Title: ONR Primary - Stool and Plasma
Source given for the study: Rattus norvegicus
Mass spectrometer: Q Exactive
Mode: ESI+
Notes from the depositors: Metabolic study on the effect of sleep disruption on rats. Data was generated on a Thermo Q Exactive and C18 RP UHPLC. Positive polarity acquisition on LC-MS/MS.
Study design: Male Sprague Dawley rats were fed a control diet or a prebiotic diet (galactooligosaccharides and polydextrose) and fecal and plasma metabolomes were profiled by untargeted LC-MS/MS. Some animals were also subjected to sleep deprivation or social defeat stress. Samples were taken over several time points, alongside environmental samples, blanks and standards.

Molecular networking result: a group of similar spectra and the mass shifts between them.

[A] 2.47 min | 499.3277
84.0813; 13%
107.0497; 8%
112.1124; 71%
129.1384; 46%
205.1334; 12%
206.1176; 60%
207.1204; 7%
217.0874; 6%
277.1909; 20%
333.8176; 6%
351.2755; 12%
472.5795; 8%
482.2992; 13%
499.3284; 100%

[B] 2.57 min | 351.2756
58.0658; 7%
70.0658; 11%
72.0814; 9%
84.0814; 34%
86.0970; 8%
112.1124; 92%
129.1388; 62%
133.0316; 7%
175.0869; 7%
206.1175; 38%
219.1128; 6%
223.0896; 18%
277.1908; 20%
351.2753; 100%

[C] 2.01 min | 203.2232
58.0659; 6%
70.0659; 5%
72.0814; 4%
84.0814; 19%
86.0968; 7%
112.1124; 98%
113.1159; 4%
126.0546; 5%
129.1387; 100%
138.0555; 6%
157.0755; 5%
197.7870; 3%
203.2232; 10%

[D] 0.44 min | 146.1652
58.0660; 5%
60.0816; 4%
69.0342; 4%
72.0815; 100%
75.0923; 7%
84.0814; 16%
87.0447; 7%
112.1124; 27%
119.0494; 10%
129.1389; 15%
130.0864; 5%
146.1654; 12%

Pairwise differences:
C vs D: delta m/z 57.0580, +C3H7N
B vs C: delta m/z 148.0524, +C9H8O2
A vs B: delta m/z 148.0521, +C9H8O2

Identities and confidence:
C: Neutral formula C10H26N4 ([M+H]+); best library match Spermine, SMILES NCCCNCCCCNCCCN.
D: Losses: H3N (ammonia) to 129.1389. [M+H]+ of spermidine (C7H19N3); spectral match. NCCCCNCCCN
B: Assigned ions: 206.1175 C12H16NO2+, 129.1388 C7H17N2+, 112.1124 C7H14N+, 84.0814 C5H10N+. Ion C19H35N4O2+, likely [M+H]+ of C19H34N4O2; structure open. Class: Phenols. (p = 0.76)
A: Ion formula C28H43N4O4+; adduct and structure open. Class: Phenols.
